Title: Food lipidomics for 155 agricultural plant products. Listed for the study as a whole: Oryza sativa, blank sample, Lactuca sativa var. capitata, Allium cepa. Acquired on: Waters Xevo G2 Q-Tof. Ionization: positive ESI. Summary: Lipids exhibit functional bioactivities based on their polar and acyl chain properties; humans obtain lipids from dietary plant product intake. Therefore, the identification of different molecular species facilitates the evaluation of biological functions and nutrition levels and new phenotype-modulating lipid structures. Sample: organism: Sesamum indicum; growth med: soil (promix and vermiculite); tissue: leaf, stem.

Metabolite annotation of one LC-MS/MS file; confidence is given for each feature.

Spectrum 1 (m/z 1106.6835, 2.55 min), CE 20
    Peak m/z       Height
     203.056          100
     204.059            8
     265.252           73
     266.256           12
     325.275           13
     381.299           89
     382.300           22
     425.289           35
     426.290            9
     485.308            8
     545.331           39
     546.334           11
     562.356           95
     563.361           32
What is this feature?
C56H100NO20+; most likely C28H48O10 as [2M+NH4]+. No structure assigned. Another ion of the same compound would help confirm this. (p = 0.92).
Peak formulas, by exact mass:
  m/z 203.056 C8H11O6+
  m/z 265.252 C18H33O+
  m/z 325.275 C20H37O3+
  m/z 381.299 C23H41O4+

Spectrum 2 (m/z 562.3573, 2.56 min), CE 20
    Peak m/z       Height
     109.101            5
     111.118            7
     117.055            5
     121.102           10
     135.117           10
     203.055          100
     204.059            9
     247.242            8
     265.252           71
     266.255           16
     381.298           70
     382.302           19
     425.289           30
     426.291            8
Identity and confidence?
C28H52NO10+; most likely C28H48O10 as [M+NH4]+. No structure assigned. Class: Carboxylic acids and derivatives. (p = 0.97).
Peak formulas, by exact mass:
  m/z 109.101 C8H13+
  m/z 111.118 C8H15+
  m/z 117.055 C5H9O3+
  m/z 121.102 C9H13+
  m/z 135.117 C10H15+
  m/z 203.055 C8H11O6+
  m/z 247.242 C18H31+
  m/z 265.252 C18H33O+
  m/z 381.298 C23H41O4+
  m/z 425.289 C24H41O6+

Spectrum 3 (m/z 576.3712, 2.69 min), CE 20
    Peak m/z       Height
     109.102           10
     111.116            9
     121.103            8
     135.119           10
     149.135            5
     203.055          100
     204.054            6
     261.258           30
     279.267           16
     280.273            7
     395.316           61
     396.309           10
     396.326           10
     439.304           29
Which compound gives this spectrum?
C29H54NO10+; most likely C29H50O10 as [M+NH4]+. No structure assigned. (p = 0.92).
Peak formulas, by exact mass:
  m/z 109.102 C8H13+
  m/z 111.116 C8H15+
  m/z 135.119 C10H15+
  m/z 203.055 C8H11O6+
  m/z 261.258 C19H33+
  m/z 279.267 C19H35O+
  m/z 395.316 C24H43O4+
  m/z 396.309 C23H42NO4+
  m/z 396.326 C27H42NO+
  m/z 439.304 C25H43O6+

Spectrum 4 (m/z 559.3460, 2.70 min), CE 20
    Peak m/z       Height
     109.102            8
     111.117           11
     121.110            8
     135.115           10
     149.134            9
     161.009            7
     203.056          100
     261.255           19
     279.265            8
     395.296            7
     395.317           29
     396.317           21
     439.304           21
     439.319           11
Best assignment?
The ion is C29H51O10+. Another ion of the same compound would help confirm this. (p = 0.92).
Peak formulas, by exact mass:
  m/z 109.102 C8H13+
  m/z 111.117 C8H15+
  m/z 135.115 C10H15+
  m/z 149.134 C11H17+
  m/z 161.009 C5H5O6+
  m/z 203.056 C8H11O6+
  m/z 261.255 C19H33+
  m/z 279.265 C19H35O+
  m/z 395.317 C24H43O4+
  m/z 439.304 C25H43O6+

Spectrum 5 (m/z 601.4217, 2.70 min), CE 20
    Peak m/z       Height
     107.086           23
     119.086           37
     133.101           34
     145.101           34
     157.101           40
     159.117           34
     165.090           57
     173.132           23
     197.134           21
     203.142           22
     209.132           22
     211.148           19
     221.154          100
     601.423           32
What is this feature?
The ion is C40H57O4+. Class: Prenol lipids. (p = 1.00).
Peak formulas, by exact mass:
  m/z 107.086 C8H11+
  m/z 119.086 C9H11+
  m/z 133.101 C10H13+
  m/z 145.101 C11H13+
  m/z 157.101 C12H13+
  m/z 159.117 C12H15+
  m/z 165.090 C10H13O2+
  m/z 173.132 C13H17+
  m/z 197.134 C15H17+
  m/z 203.142 C14H19O+
  m/z 209.132 C16H17+
  m/z 211.148 C16H19+
  m/z 221.154 C14H21O2+
  m/z 601.423 C40H57O4+ (precursor)

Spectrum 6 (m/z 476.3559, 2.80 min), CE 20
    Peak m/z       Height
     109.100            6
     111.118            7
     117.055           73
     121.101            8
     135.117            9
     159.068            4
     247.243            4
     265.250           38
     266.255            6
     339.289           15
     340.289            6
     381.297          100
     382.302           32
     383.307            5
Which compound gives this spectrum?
C25H50NO7+; most likely C25H46O7 as [M+NH4]+. No structure assigned. (p = 0.95).
Peak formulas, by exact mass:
  m/z 109.100 C8H13+
  m/z 111.118 C8H15+
  m/z 117.055 C5H9O3+
  m/z 121.101 C9H13+
  m/z 135.117 C10H15+
  m/z 265.250 C18H33O+
  m/z 339.289 C21H39O3+
  m/z 381.297 C23H41O4+ (C2H9NO3 lost)
Chance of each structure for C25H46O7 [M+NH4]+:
  CCCCCCCCCCCCCCCC(CC(=O)OC(CO)COC(C)=O)OC(C)=O, p=9%
  not listed, p=91%

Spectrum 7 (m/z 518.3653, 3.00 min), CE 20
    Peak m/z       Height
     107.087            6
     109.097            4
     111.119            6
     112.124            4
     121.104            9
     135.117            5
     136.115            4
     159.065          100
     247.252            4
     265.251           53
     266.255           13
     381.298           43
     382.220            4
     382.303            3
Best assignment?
C27H52NO8+; most likely C27H48O8 as [M+NH4]+. No structure assigned. (p = 0.94).
Peak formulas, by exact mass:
  m/z 107.087 C8H11+
  m/z 111.119 C8H15+
  m/z 135.117 C10H15+
  m/z 159.065 C7H11O4+
  m/z 265.251 C18H33O+
  m/z 381.298 C23H41O4+
Chance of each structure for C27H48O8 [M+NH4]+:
  2,3-diacetyloxypropyl 12-acetyloxyoctadecanoate, CCCCCCC(CCCCCCCCCCC(=O)OCC(COC(C)=O)OC(C)=O)OC(C)=O, p=45%
  1,3-diacetyloxypropan-2-yl 12-acetyloxyoctadecanoate, CCCCCCC(CCCCCCCCCCC(=O)OC(COC(C)=O)COC(C)=O)OC(C)=O, p=7%
  CCCCCCCC(CCCCCCCCCC(=O)OCC(COC(C)=O)OC(C)=O)OC(C)=O, p=6%
  2,3-diacetyloxypropyl 9-acetyloxyoctadecanoate, CCCCCCCCCC(CCCCCCCC(=O)OCC(COC(C)=O)OC(C)=O)OC(C)=O, p=4%
  1,3-diacetyloxypropan-2-yl 10-acetyloxyoctadecanoate, CCCCCCCCC(CCCCCCCCC(=O)OC(COC(C)=O)COC(C)=O)OC(C)=O, p=3%
  not listed, p=35%

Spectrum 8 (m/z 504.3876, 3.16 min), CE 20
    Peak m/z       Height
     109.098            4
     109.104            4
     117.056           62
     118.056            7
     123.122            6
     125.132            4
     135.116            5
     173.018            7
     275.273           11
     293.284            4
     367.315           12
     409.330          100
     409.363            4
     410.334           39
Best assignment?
C27H54NO7+; most likely C27H50O7 as [M+NH4]+. No structure assigned. (p = 0.96).
Peak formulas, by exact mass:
  m/z 117.056 C5H9O3+
  m/z 125.132 C9H17+
  m/z 135.116 C10H15+
  m/z 275.273 C20H35+
  m/z 293.284 C20H37O+
  m/z 409.330 C25H45O4+ (C2H9NO3 lost)
Chance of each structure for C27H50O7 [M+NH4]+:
  1-O-acetyl-2-O-[(3r)-3-(acetyloxy) eicosanoyl]-glycerol, CCCCCCCCCCCCCCCCCC(CC(=O)OC(CO)COC(C)=O)OC(C)=O, p=49%
  not listed, p=51%
